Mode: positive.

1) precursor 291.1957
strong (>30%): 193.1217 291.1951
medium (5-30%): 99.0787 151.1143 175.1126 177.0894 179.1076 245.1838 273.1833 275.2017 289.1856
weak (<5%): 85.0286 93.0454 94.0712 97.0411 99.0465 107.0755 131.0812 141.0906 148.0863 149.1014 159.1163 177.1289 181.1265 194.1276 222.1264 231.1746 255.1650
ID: Ion formula C18H27O3+; adduct and structure open. Elutes at 5.3 min.
Peaks:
  m/z 85.0286 C4H5O2+
  m/z 99.0787 C6H11O+ (loss of C12H16O2)
  m/z 141.0906 C8H13O2+ (loss of C10H14O)
  m/z 159.1163 C12H15+ (loss of C6H12O3)
  m/z 175.1126 C12H15O+ (loss of C6H12O2)
  m/z 177.0894 C11H13O2+ (loss of C7H14O)
  m/z 177.1289 C12H17O+ (loss of C6H10O2)
  m/z 179.1076 C11H15O2+ (loss of C7H12O)
  m/z 193.1217 C12H17O2+ (loss of C6H10O)
  m/z 231.1746 C16H23O+ (loss of C2H4O2)
  m/z 273.1833 C18H25O2+ (loss of H2O)
  m/z 291.1951 precursor

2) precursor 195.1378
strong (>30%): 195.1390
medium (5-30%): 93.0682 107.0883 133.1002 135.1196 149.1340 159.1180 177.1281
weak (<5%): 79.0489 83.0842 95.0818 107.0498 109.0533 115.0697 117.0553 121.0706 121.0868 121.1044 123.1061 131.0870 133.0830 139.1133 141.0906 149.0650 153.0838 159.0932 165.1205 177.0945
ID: Ion formula C12H19O2+; adduct and structure open. Elutes at 5.3 min.
Peaks:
  m/z 83.0842 C6H11+ (loss of C6H8O2)
  m/z 93.0682 C7H9+ (loss of C5H10O2)
  m/z 107.0498 C7H7O+ (loss of C5H12O)
  m/z 131.0870 C10H11+ (loss of C2H8O2)
  m/z 133.1002 C10H13+ (loss of C2H6O2)
  m/z 139.1133 C9H15O+ (loss of C3H4O)
  m/z 141.0906 C8H13O2+ (loss of C4H6)
  m/z 149.1340 C11H17+ (loss of CH2O2)
  m/z 159.1180 C12H15+ (loss of 2 H2O)
  m/z 177.1281 C12H17O+ (loss of H2O)
  m/z 195.1390 precursor

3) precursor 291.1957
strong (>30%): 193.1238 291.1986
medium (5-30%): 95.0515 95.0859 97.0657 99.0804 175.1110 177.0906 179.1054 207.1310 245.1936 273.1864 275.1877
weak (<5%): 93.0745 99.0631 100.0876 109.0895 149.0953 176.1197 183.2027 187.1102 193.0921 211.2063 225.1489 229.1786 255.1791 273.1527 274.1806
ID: Ion formula C18H27O3+; adduct and structure open. Elutes at 5.3 min.
Peaks:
  m/z 95.0859 C7H11+ (loss of C11H16O3)
  m/z 97.0657 C6H9O+ (loss of C12H18O2)
  m/z 99.0804 C6H11O+ (loss of C12H16O2)
  m/z 149.0953 C10H13O+ (loss of C8H14O2)
  m/z 175.1110 C12H15O+ (loss of C6H12O2)
  m/z 177.0906 C11H13O2+ (loss of C7H14O)
  m/z 179.1054 C11H15O2+ (loss of C7H12O)
  m/z 187.1102 C13H15O+ (loss of C5H12O2)
  m/z 193.1238 C12H17O2+ (loss of C6H10O)
  m/z 225.1489 C13H21O3+ (loss of C5H6)
  m/z 273.1864 C18H25O2+ (loss of H2O)
  m/z 291.1986 precursor

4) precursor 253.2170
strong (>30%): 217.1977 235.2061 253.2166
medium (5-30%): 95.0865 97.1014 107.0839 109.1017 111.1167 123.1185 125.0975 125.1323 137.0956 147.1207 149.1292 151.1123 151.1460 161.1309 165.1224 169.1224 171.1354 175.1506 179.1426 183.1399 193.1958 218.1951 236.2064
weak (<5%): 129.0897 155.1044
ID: Ion formula C16H29O2+; adduct and structure open. Elutes at 5.5 min.
Peaks:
  m/z 95.0865 C7H11+ (loss of C9H18O2)
  m/z 97.1014 C7H13+ (loss of C9H16O2)
  m/z 107.0839 C8H11+ (loss of C8H18O2)
  m/z 109.1017 C8H13+ (loss of C8H16O2)
  m/z 111.1167 C8H15+ (loss of C8H14O2)
  m/z 123.1185 C9H15+ (loss of C7H14O2)
  m/z 125.0975 C8H13O+ (loss of C8H16O)
  m/z 125.1323 C9H17+ (loss of C7H12O2)
  m/z 129.0897 C7H13O2+ (loss of C9H16)
  m/z 137.0956 C9H13O+ (loss of C7H16O)
  m/z 151.1123 C10H15O+ (loss of C6H14O)
  m/z 169.1224 C10H17O2+ (loss of C6H12)
  m/z 179.1426 C12H19O+ (loss of C4H10O)
  m/z 183.1399 C11H19O2+ (loss of C5H10)
  m/z 193.1958 C14H25+ (loss of C2H4O2)
  m/z 217.1977 C16H25+ (loss of 2 H2O)
  m/z 235.2061 C16H27O+ (loss of H2O)
  m/z 253.2166 precursor

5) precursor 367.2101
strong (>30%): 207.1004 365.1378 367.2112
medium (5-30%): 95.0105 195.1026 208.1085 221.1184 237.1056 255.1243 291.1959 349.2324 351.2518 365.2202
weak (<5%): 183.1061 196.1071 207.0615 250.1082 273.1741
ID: Unknown. Elutes at 5.5 min.

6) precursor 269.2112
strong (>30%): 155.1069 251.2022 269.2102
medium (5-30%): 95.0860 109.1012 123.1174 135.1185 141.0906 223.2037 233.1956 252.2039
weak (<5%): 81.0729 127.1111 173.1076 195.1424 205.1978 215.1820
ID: Likely formula C16H28O3 ([M+H]+, ion C16H29O3+). Elutes at 5.7 min.
Peaks:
  m/z 95.0860 C7H11+ (loss of C9H18O3)
  m/z 109.1012 C8H13+ (loss of C8H16O3)
  m/z 123.1174 C9H15+ (loss of C7H14O3)
  m/z 127.1111 C8H15O+ (loss of C8H14O2)
  m/z 135.1185 C10H15+ (loss of C6H14O3)
  m/z 141.0906 C8H13O2+ (loss of C8H16O)
  m/z 155.1069 C9H15O2+ (loss of C7H14O)
  m/z 215.1820 C16H23+ (loss of 3 H2O)
  m/z 223.2037 C15H27O+ (loss of CH2O2)
  m/z 251.2022 C16H27O2+ (loss of H2O)
  m/z 269.2102 precursor

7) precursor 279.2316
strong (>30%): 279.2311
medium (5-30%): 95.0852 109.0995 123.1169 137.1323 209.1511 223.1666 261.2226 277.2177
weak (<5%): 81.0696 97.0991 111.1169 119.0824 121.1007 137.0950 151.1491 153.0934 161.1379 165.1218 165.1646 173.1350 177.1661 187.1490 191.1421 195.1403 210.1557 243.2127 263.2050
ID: Ion formula C18H31O2+; adduct and structure open. Class: Fatty Acyls. Elutes at 5.9 min.
Peaks:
  m/z 81.0696 C6H9+ (loss of C12H22O2)
  m/z 95.0852 C7H11+ (loss of C11H20O2)
  m/z 109.0995 C8H13+ (loss of C10H18O2)
  m/z 111.1169 C8H15+ (loss of C10H16O2)
  m/z 121.1007 C9H13+ (loss of C9H18O2)
  m/z 123.1169 C9H15+ (loss of C9H16O2)
  m/z 137.0950 C9H13O+ (loss of C9H18O)
  m/z 137.1323 C10H17+ (loss of C8H14O2)
  m/z 151.1491 C11H19+ (loss of C7H12O2)
  m/z 165.1646 C12H21+ (loss of C6H10O2)
  m/z 191.1421 C13H19O+ (loss of C5H12O)
  m/z 243.2127 C18H27+ (loss of 2 H2O)
  m/z 261.2226 C18H29O+ (loss of H2O)
  m/z 279.2311 precursor

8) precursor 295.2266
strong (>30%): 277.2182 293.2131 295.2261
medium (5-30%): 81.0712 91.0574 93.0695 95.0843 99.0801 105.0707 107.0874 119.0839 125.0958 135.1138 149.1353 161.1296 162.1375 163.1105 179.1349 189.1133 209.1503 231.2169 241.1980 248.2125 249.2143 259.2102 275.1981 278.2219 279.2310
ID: Ion formula C18H31O3+; adduct and structure open. Elutes at 5.9 min.
Peaks:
  m/z 81.0712 C6H9+
  m/z 93.0695 C7H9+
  m/z 95.0843 C7H11+
  m/z 99.0801 C6H11O+ (loss of C12H20O2)
  m/z 105.0707 C8H9+ (loss of C10H22O3)
  m/z 107.0874 C8H11+ (loss of C10H20O3)
  m/z 119.0839 C9H11+ (loss of C9H20O3)
  m/z 125.0958 C8H13O+ (loss of C10H18O2)
  m/z 163.1105 C11H15O+ (loss of C7H16O2)
  m/z 277.2182 C18H29O2+ (loss of H2O)
  m/z 295.2261 precursor

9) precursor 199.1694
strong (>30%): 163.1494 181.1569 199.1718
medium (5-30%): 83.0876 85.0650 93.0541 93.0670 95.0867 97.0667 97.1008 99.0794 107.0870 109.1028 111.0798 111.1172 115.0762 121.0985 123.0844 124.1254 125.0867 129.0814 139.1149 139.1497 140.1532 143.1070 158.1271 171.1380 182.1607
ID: Ion formula C12H23O2+; adduct and structure open. Class: Lactones. Elutes at 6.0 min.
Peaks:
  m/z 85.0650 C5H9O+ (loss of C7H14O)
  m/z 95.0867 C7H11+ (loss of C5H12O2)
  m/z 97.1008 C7H13+ (loss of C5H10O2)
  m/z 99.0794 C6H11O+ (loss of C6H12O)
  m/z 107.0870 C8H11+ (loss of C4H12O2)
  m/z 109.1028 C8H13+ (loss of C4H10O2)
  m/z 111.0798 C7H11O+ (loss of C5H12O)
  m/z 111.1172 C8H15+ (loss of C4H8O2)
  m/z 115.0762 C6H11O2+ (loss of C6H12)
  m/z 139.1497 C10H19+ (loss of C2H4O2)
  m/z 143.1070 C8H15O2+ (loss of C4H8)
  m/z 163.1494 C12H19+ (loss of 2 H2O)
  m/z 171.1380 C10H19O2+ (loss of C2H4)
  m/z 181.1569 C12H21O+ (loss of H2O)

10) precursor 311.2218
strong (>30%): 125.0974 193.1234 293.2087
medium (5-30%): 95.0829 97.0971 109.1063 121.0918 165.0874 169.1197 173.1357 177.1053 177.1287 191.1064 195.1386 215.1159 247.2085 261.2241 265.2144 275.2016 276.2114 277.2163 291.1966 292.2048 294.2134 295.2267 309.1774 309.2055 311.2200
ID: Ion formula C18H31O4+; adduct and structure open. Elutes at 6.0 min.
Peaks:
  m/z 125.0974 C8H13O+ (loss of C10H18O3)
  m/z 177.1287 C12H17O+ (loss of C6H14O3)
  m/z 193.1234 C12H17O2+ (loss of C6H14O2)
  m/z 195.1386 C12H19O2+ (loss of C6H12O2)
  m/z 247.2085 C17H27O+ (loss of CH2O2 + H2O)
  m/z 265.2144 C17H29O2+ (loss of CH2O2)
  m/z 275.2016 C18H27O2+ (loss of 2 H2O)
  m/z 293.2087 C18H29O3+ (loss of H2O)
  m/z 311.2200 precursor

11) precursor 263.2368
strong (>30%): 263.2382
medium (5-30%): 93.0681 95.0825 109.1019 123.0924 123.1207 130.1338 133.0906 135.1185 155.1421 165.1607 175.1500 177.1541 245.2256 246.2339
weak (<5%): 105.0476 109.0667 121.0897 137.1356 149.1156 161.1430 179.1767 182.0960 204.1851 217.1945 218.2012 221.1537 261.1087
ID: Ion formula C18H31O+; adduct and structure open. Elutes at 6.3 min.
Peaks:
  m/z 93.0681 C7H9+ (loss of C11H22O)
  m/z 109.1019 C8H13+ (loss of C10H18O)
  m/z 135.1185 C10H15+ (loss of C8H16O)
  m/z 155.1421 C10H19O+ (loss of C8H12)
  m/z 175.1500 C13H19+ (loss of C5H12O)
  m/z 217.1945 C16H25+ (loss of C2H6O)
  m/z 245.2256 C18H29+ (loss of H2O)
  m/z 263.2382 precursor

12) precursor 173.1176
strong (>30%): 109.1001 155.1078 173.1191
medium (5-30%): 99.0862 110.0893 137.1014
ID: Likely formula C9H16O3 ([M+H]+, ion C9H17O3+). Elutes at 6.3 min.
Peaks:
  m/z 109.1001 C8H13+ (loss of CH2O2 + H2O)
  m/z 155.1078 C9H15O2+ (loss of H2O)
  m/z 173.1191 precursor
Ranked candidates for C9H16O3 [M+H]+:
  5-hydroxy-3-pentyloxolan-2-one, CCCCCC1CC(O)OC1=O: 0.21
  Hexacyclonate, O=C(O)CC1(CO)CCCCC1: 0.07
  2-ethenyl-5-hydroxy-2,4-dimethylpentanoic acid, C=CC(C)(CC(C)CO)C(=O)O: 0.05
  CC(O)C1OC2(C)CCCC1O2: 0.03
  not listed: 0.64

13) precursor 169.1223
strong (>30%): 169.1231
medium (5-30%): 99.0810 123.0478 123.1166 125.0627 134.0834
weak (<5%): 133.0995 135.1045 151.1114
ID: Likely formula C10H16O2 ([M+H]+, ion C10H17O2+). Elutes at 6.3 min.
Peaks:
  m/z 99.0810 C6H11O+ (loss of C4H6O)
  m/z 123.1166 C9H15+ (loss of CH2O2)
  m/z 133.0995 C10H13+ (loss of 2 H2O)
  m/z 151.1114 C10H15O+ (loss of H2O)
  m/z 169.1231 precursor
Ranked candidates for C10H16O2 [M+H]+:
  3,6-dimethyl-octahydro-1-benzofuran-2-one, CC1CCC2C(C1)OC(=O)C2C: 0.22
  3-ethyl-1-oxaspiro[3.5]nonan-2-one, CCC1C(=O)OC12CCCCC2: 0.05
  1-hydroxylimonen-2-one, C=C(C)C1CCC(C)(O)C(=O)C1: 0.03
  not listed: 0.70

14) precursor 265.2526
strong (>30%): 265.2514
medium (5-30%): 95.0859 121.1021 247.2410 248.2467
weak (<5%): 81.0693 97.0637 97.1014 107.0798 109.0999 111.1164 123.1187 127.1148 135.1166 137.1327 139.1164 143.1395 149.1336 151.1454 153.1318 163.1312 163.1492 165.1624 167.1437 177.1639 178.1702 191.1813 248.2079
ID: Ion formula C18H33O+; adduct and structure open. Elutes at 6.5 min.
Peaks:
  m/z 81.0693 C6H9+ (loss of C12H24O)
  m/z 95.0859 C7H11+ (loss of C11H22O)
  m/z 97.0637 C6H9O+ (loss of C12H24)
  m/z 97.1014 C7H13+ (loss of C11H20O)
  m/z 109.0999 C8H13+ (loss of C10H20O)
  m/z 111.1164 C8H15+ (loss of C10H18O)
  m/z 121.1021 C9H13+ (loss of C9H20O)
  m/z 135.1166 C10H15+ (loss of C8H18O)
  m/z 137.1327 C10H17+ (loss of C8H16O)
  m/z 149.1336 C11H17+ (loss of C7H16O)
  m/z 163.1492 C12H19+ (loss of C6H14O)
  m/z 165.1624 C12H21+ (loss of C6H12O)
  m/z 167.1437 C11H19O+ (loss of C7H14)
  m/z 177.1639 C13H21+ (loss of C5H12O)
  m/z 191.1813 C14H23+ (loss of C4H10O)
  m/z 247.2410 C18H31+ (loss of H2O)
  m/z 265.2514 precursor

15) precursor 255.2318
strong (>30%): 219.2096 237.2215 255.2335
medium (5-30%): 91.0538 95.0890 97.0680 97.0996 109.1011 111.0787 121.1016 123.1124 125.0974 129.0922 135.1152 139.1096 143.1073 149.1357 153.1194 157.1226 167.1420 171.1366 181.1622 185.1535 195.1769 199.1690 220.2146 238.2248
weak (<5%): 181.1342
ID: Ion formula C16H31O2+; adduct and structure open. Elutes at 7.2 min.
Peaks:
  m/z 91.0538 C7H7+ (loss of C9H24O2)
  m/z 97.0996 C7H13+ (loss of C9H18O2)
  m/z 109.1011 C8H13+ (loss of C8H18O2)
  m/z 111.0787 C7H11O+ (loss of C9H20O)
  m/z 121.1016 C9H13+ (loss of C7H18O2)
  m/z 125.0974 C8H13O+ (loss of C8H18O)
  m/z 129.0922 C7H13O2+ (loss of C9H18)
  m/z 135.1152 C10H15+ (loss of C6H16O2)
  m/z 143.1073 C8H15O2+ (loss of C8H16)
  m/z 157.1226 C9H17O2+ (loss of C7H14)
  m/z 167.1420 C11H19O+ (loss of C5H12O)
  m/z 171.1366 C10H19O2+ (loss of C6H12)
  m/z 185.1535 C11H21O2+ (loss of C5H10)
  m/z 199.1690 C12H23O2+ (loss of C4H8)
  m/z 219.2096 C16H27+ (loss of 2 H2O)
  m/z 237.2215 C16H29O+ (loss of H2O)
  m/z 255.2335 precursor

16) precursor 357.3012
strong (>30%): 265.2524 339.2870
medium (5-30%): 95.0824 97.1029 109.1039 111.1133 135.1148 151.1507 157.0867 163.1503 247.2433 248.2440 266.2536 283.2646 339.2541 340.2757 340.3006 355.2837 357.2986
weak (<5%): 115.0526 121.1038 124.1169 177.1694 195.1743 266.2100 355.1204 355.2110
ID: Likely formula C21H40O4 ([M+H]+, ion C21H41O4+). Class: Glycerolipids. Elutes at 7.2 min.
Peaks:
  m/z 97.1029 C7H13+
  m/z 115.0526 C9H7+
  m/z 157.0867 C8H13O3+
  m/z 195.1743 C13H23O+ (loss of C8H18O3)
  m/z 247.2433 C18H31+ (loss of C3H10O4)
  m/z 265.2524 C18H33O+ (loss of C3H8O3)
  m/z 283.2646 C18H35O2+ (loss of C3H6O2)
  m/z 339.2870 C21H39O3+ (loss of H2O)
  m/z 357.2986 precursor

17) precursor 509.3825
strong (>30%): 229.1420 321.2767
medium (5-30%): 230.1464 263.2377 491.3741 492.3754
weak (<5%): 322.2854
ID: Likely formula C30H52O6 ([M+H]+, ion C30H53O6+). Class: Fatty Acyls. Elutes at 7.2 min.
Peaks:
  m/z 229.1420 C12H21O4+
  m/z 263.2377 C18H31O+
  m/z 321.2767 C21H37O2+ (loss of C9H16O4)
  m/z 491.3741 C30H51O5+ (loss of H2O)

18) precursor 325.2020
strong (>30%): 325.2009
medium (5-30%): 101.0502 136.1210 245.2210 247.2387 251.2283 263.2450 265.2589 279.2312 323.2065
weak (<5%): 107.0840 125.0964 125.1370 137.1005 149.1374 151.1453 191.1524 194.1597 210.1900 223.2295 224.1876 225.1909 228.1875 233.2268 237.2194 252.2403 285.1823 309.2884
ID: No confident match or formula. Elutes at 7.7 min.

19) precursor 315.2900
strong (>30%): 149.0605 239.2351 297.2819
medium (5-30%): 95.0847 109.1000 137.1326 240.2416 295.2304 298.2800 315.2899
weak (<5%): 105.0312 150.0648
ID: Likely formula C19H38O3 ([M+H]+, ion C19H39O3+). Class: Fatty Acyls. Elutes at 7.9 min.
Peaks:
  m/z 95.0847 C7H11+
  m/z 109.1000 C8H13+
  m/z 137.1326 C10H17+ (loss of C9H22O3)
  m/z 239.2351 C16H31O+ (loss of C3H8O2)
  m/z 297.2819 C19H37O2+ (loss of H2O)
  m/z 315.2899 precursor
Ranked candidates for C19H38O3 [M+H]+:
  3-hydroxypropyl hexadecanoate, CCCCCCCCCCCCCCCC(=O)OCCCO: 0.18
  2-hydroxypropyl hexadecanoate, CCCCCCCCCCCCCCCC(=O)OCC(C)O: 0.05
  not listed: 0.77

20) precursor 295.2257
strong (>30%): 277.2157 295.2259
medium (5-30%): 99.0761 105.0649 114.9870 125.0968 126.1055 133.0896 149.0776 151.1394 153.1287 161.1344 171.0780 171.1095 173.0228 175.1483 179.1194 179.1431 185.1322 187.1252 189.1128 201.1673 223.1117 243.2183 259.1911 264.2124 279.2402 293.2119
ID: Ion formula C18H31O3+; adduct and structure open. Elutes at 8.4 min.
Peaks:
  m/z 125.0968 C8H13O+ (loss of C10H18O2)
  m/z 153.1287 C10H17O+ (loss of C8H14O2)
  m/z 161.1344 C12H17+ (loss of C6H14O3)
  m/z 175.1483 C13H19+ (loss of C5H12O3)
  m/z 179.1431 C12H19O+ (loss of C6H12O2)
  m/z 277.2157 C18H29O2+ (loss of H2O)
  m/z 295.2259 precursor

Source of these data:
Species: Homo sapiens
Mass spectrometer: maXis
Extract: 80% methanol
Method: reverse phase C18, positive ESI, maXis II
Treatment: decomposition of donor body outdoors
Material: skin swab
Clinical group: deceased
Title: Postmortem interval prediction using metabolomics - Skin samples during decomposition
